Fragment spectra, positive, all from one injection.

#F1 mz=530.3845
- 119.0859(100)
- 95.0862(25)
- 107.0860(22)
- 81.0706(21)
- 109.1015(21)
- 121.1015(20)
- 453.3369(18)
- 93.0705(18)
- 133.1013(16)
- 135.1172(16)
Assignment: The ion is C32H52NO5+. Energy setting: 27.5.

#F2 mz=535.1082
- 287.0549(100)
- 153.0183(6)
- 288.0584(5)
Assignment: The ion is C24H23O14+. Likely class: Flavonoids. Energy setting: 27.5.

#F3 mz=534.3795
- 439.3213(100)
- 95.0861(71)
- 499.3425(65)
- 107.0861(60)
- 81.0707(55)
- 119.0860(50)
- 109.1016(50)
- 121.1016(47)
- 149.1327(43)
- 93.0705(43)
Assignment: C31H52NO6+; most likely C31H48O6 as [M+NH4]+. No structure assigned. Energy setting: 27.5.

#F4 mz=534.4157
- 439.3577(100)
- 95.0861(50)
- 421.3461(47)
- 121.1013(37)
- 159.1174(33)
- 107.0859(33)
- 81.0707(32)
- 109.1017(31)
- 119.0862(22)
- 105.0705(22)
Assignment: C32H56NO5+; most likely C32H52O5 as [M+NH4]+. No structure assigned. Likely class: Prenol lipids. Energy setting: 27.5.

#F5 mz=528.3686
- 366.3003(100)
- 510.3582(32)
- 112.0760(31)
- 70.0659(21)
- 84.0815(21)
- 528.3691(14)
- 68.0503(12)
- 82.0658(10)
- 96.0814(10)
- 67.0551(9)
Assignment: Fragments: 510.3582 C32H48NO4+, 366.3003 C22H40NO3+, 112.0760 C6H10NO+, 84.0815 C5H10N+, 70.0659 C4H8N+, 68.0503 C4H6N+. Tentative composition C32H50NO5+. Energy setting: 27.5.

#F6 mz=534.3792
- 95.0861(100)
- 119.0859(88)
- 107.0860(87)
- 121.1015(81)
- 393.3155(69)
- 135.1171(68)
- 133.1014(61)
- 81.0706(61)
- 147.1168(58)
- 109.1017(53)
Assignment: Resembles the [M+H]+ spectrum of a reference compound (C=C(C)C1CCC2(C(=O)OCC(N)(CO)CO)CCC3(C)C(CCC4C5(C)CCC(OC(C)=O)C(C)(C)C5CCC43C)C12, m/z 602.4415); the precursor differs by -C5H8. Likely C31H51NO6, observed as [M+H]+. Most simply a prenyl unit removed, position undetermined. The scaffold is a hypothesis. Energy setting: 27.5.

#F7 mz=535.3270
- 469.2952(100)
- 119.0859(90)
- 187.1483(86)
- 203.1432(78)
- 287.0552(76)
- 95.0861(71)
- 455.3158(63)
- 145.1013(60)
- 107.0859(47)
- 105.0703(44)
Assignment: Peaks explained: 469.2952 C29H41O5+, 455.3158 C29H43O4+, 203.1432 C14H19O+, 187.1483 C14H19+, 119.0859 C9H11+, 95.0861 C7H11+. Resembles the [M+H]+ spectrum of Platicodigenin (CC1(C)CCC2(C(=O)O)C(O)CC3(C)C(=CCC4C5(C)CC(O)C(O)C(CO)(CO)C5CCC43C)C2C1, m/z 521.3473); the precursor differs by +O -H2. So [M+H]+ of C30H46O8. Suggests CH2 oxidized to a carbonyl. The formula is firmer than the structure. Energy setting: 27.5.

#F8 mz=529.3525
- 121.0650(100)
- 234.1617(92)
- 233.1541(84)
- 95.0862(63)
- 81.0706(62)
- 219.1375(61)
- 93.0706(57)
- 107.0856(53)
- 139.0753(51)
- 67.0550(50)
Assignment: Peaks explained: 233.1541 C15H21O2+, 121.0650 C8H9O+, 107.0856 C8H11+, 95.0862 C7H11+, 93.0706 C7H9+, 81.0706 C6H9+. The ion is C32H49O6+. Energy setting: 27.5.

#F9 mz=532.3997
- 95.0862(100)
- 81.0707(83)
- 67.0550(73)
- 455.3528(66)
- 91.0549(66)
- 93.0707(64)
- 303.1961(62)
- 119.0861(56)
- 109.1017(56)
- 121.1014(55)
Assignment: The ion is C32H54NO5+. Energy setting: 27.5.

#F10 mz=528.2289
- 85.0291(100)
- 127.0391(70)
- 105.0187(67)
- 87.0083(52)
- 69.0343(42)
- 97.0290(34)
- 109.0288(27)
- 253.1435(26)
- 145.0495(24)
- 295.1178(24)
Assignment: C21H38NO14+; most likely C21H34O14 as [M+NH4]+. No structure assigned. Energy setting: 27.5.

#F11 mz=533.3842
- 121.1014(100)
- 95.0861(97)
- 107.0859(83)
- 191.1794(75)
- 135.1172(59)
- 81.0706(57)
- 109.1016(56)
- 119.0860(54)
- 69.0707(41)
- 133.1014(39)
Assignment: The ion is C32H53O6+. Energy setting: 27.5.

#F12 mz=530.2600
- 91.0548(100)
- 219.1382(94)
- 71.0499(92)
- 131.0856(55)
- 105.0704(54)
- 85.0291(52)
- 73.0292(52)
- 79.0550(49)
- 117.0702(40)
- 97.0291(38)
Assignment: Peaks explained: 219.1382 C14H19O2+, 131.0856 C10H11+, 105.0704 C8H9+, 91.0548 C7H7+, 85.0291 C4H5O2+, 71.0499 C4H7O+. C25H40NO11+; most likely C25H36O11 as [M+NH4]+. No structure assigned. Energy setting: 27.5.

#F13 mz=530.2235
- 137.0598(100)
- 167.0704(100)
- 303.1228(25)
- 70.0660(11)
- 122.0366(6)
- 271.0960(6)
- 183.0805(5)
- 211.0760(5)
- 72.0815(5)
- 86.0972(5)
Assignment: Main product ions: 303.1228 C17H19O5+, 211.0760 C14H11O2+, 183.0805 C13H11O+, 167.0704 C9H11O3+, 137.0598 C8H9O2+. C24H36NO12+; most likely C24H32O12 as [M+NH4]+. No structure assigned. Energy setting: 27.5.

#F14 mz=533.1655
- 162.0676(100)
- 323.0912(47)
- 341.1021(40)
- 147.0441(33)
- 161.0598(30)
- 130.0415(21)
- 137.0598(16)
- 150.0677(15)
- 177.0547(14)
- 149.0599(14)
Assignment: Fragments: 341.1021 C19H17O6+, 323.0912 C19H15O5+. C26H29O12+; most likely C26H28O12 as [M+H]+. No structure assigned. Energy setting: 27.5.

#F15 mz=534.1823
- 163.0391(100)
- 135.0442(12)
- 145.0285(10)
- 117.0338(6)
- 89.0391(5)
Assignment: C22H32NO14+; most likely C22H28O14 as [M+NH4]+. No structure assigned. Energy setting: 27.5.
Ranked candidates for C22H28O14 [M+NH4]+: O=C(C=Cc1ccc(OC2OC(CO)C(O)C(O)C2O)c(O)c1)OC1CC(O)(C(=O)O)CC(O)C1O (6%); 4-O-(4-O-glucopyranosylcaffeoyl)quinic acid, O=C(C=Cc1ccc(OC2OC(CO)C(O)C(O)C2O)c(O)c1)OC1C(O)CC(O)(C(=O)O)CC1O (5%); O=C(C=Cc1ccc(O)c(O)c1)OC1CC(O)(C(=O)O)CC(O)C1OC1OC(CO)C(O)C(O)C1O (in silico) (3%); other (86%)

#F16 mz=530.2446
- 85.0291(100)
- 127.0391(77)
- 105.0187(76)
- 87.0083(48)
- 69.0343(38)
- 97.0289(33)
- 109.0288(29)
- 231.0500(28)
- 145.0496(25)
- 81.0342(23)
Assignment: Fragments: 127.0391 C6H7O3+, 105.0187 C3H5O4+, 85.0291 C4H5O2+. C21H40NO14+; most likely C21H36O14 as [M+NH4]+. No structure assigned. Energy setting: 27.5.

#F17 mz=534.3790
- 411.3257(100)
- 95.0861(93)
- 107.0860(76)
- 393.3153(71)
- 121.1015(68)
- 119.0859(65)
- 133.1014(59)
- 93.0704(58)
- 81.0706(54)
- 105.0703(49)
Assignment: The ion is C31H52NO6+. Energy setting: 27.5.

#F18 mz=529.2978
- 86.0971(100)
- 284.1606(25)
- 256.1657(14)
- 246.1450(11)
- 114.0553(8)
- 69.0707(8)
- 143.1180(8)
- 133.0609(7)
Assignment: The ion is C23H41N6O8+. Energy setting: 27.5.

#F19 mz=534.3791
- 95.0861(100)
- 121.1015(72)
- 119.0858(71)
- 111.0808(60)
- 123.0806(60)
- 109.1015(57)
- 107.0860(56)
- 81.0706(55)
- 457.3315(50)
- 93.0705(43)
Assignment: Fragment formulas: 121.1015 C9H13+, 95.0861 C7H11+. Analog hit: a known compound | C=C(C)C1CCC2(C(=O)OCC(N)(CO)CO)CCC3(C)C(CCC4C5(C)CCC(OC(C)=O)C(C)(C)C5CCC43C)C12 | [M+H]+ | delta -68.0626 | -C5H8. Likely C31H51NO6, observed as [M+H]+. Treat the relationship as a lead only. Energy setting: 27.5.

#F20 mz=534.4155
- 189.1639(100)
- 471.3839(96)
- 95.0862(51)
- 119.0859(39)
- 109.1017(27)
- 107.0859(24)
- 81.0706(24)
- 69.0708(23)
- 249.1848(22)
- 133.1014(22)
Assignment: The ion is C32H56NO5+. Likely class: Prenol lipids. Energy setting: 27.5.

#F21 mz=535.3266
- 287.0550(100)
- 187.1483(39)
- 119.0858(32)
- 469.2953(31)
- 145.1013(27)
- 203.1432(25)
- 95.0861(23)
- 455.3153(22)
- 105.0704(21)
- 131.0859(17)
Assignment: Fragments: 469.2953 C29H41O5+, 287.0550 C15H11O6+, 203.1432 C14H19O+, 187.1483 C14H19+, 145.1013 C11H13+, 119.0858 C9H11+. C30H47O8+; most likely C30H46O8 as [M+H]+. No structure assigned. Energy setting: 27.5.

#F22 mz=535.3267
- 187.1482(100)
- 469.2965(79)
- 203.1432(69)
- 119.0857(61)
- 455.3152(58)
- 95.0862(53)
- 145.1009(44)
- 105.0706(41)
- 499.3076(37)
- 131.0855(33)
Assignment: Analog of Platicodigenin (CC1(C)CCC2(C(=O)O)C(O)CC3(C)C(=CCC4C5(C)CC(O)C(O)C(CO)(CO)C5CCC43C)C2C1); mass difference +13.9793, +O -H2. Ion C30H47O8+, neutral C30H46O8. Probably CH2 oxidized to a carbonyl; the site is not known. The formula is firmer than the structure. Energy setting: 27.5.

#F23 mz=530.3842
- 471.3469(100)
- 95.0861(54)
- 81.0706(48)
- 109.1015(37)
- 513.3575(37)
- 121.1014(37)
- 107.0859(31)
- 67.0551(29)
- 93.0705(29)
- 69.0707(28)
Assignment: Fragments: 471.3469 C30H47O4+, 95.0861 C7H11+, 81.0706 C6H9+. C32H52NO5+; most likely C32H48O5 as [M+NH4]+. No structure assigned. Energy setting: 27.5.

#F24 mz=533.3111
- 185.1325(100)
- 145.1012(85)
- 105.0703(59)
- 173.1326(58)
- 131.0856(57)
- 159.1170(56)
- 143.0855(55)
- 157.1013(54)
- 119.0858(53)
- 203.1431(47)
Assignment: Assigned ions: 185.1325 C14H17+, 173.1326 C13H17+, 145.1012 C11H13+, 105.0703 C8H9+. C30H45O8+; most likely C30H44O8 as [M+H]+. No structure assigned. Energy setting: 27.5.

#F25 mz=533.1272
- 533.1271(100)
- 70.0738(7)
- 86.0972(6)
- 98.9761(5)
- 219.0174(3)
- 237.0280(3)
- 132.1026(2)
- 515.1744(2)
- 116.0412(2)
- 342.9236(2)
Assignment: No confident match or formula. Energy setting: 27.5.

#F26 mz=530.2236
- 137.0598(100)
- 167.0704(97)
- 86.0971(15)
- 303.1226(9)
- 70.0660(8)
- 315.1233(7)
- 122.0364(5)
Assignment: Assigned ions: 303.1226 C17H19O5+, 167.0704 C9H11O3+, 137.0598 C8H9O2+. C24H36NO12+; most likely C24H32O12 as [M+NH4]+. No structure assigned. Energy setting: 27.5.

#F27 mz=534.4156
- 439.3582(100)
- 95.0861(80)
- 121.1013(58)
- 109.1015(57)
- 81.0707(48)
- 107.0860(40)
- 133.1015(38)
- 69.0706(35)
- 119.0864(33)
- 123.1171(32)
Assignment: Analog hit: 2alpha-acetoxy-3beta,22alpha-stictandiol | CC(=O)OC1CC2(C)C(CCC3(C)C2CCC2C4(C)CCC(C)(C)C(O)C4CCC23C)C(C)(C)C1O | [M+NH4]+ | delta +13.9793 | +O -H2. Ion C32H56NO5+, neutral C32H52O5. Most simply CH2 oxidized to a carbonyl, position undetermined. The formula is firmer than the structure. Energy setting: 27.5.

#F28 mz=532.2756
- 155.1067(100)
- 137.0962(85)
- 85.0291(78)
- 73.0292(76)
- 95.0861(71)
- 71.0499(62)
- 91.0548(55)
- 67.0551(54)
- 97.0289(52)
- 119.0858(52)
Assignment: C25H42NO11+; most likely C25H38O11 as [M+NH4]+. No structure assigned. Energy setting: 27.5.

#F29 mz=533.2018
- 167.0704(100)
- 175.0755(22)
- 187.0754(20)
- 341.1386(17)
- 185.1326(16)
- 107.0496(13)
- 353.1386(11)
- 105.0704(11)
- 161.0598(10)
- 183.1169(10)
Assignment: Assigned ions: 187.0754 C12H11O2+, 175.0755 C11H11O2+, 167.0704 C9H11O3+. The ion is C27H33O11+. Energy setting: 27.5.

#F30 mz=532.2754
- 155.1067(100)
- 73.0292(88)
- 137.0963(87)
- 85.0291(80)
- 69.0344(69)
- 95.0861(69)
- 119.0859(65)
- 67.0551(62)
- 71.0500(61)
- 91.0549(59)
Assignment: C25H42NO11+; most likely C25H38O11 as [M+NH4]+. No structure assigned. Energy setting: 27.5.

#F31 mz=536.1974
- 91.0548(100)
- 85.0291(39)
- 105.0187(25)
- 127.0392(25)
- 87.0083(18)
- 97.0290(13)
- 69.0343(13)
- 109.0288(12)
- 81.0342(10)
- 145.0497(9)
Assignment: C22H34NO14+; most likely C22H30O14 as [M+NH4]+. No structure assigned. Likely class: Organooxygen compounds. Energy setting: 27.5.

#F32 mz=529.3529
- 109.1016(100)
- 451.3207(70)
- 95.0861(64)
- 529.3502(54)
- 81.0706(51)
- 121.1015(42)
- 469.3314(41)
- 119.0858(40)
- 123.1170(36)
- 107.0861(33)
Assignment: [M+H]+ of C32H48O6. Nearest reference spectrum Alisol C monoacetate, CC(=O)OC(CC(C)C1=C2CC(O)C3C4(C)CCC(=O)C(C)(C)C4CCC3(C)C2(C)CC1=O)C1OC1(C)C; the fit is partial, so an isomer is as likely. (Prenol lipids). Energy setting: 27.5.

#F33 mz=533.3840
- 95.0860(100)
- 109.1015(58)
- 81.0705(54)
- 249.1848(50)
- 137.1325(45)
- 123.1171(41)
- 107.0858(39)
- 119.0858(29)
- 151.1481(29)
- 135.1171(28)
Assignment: The ion is C32H53O6+. Energy setting: 27.5.

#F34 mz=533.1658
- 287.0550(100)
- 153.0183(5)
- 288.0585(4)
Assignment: The ion is C26H29O12+. Likely class: Flavonoids. Energy setting: 27.5.
Ranked candidates for C26H28O12 [M+H]+: Luteolin 7-[6''-(2-methylbutyryl)glucoside], CCC(C)C(=O)OCC1OC(Oc2cc(O)c3c(=O)cc(-c4ccc(O)c(O)c4)oc3c2)C(O)C(O)C1O (13%); CCCCC(=O)Oc1oc2cc(OC3OC(CO)C(O)C(O)C3O)cc(O)c2c(=O)c1-c1ccc(O)cc1 (3%); other (84%)

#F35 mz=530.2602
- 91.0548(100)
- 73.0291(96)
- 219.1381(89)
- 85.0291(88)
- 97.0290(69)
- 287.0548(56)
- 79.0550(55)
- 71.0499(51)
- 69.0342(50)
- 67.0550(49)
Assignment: Fragments: 287.0548 C15H11O6+, 219.1381 C14H19O2+, 97.0290 C5H5O2+, 91.0548 C7H7+, 85.0291 C4H5O2+, 73.0291 C3H5O2+. The ion is C25H40NO11+. Energy setting: 27.5.

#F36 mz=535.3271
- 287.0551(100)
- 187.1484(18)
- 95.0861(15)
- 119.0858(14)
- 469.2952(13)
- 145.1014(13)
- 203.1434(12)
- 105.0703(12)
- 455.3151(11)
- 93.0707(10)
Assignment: The ion is C30H47O8+. Energy setting: 27.5.

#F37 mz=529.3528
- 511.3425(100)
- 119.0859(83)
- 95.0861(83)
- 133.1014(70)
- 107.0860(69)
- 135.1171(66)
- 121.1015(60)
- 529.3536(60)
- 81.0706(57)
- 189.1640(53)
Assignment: Peaks explained: 511.3425 C32H47O5+, 135.1171 C10H15+, 133.1014 C10H13+, 119.0859 C9H11+, 107.0860 C8H11+, 95.0861 C7H11+. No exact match. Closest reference: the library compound, COC(=O)C1(C)CCC2(C)CCC3(C)C(=CC(=O)C4C5(C)CCC(=O)C(C)(C)C5CCC43C)C2C1 ([M+H]+ 483.3469), shifted by +46.0055 (+CH2O2). Likely C32H48O6, observed as [M+H]+. Treat the relationship as a lead only. Energy setting: 27.5.

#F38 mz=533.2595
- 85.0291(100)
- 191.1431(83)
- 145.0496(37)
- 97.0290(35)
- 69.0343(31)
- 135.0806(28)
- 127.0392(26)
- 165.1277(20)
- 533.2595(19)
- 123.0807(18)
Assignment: The ion is C25H41O12+. Energy setting: 27.5.

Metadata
Organism listed for the study: Platycodon grandiflorus
MS platform: Q Exactive
Study: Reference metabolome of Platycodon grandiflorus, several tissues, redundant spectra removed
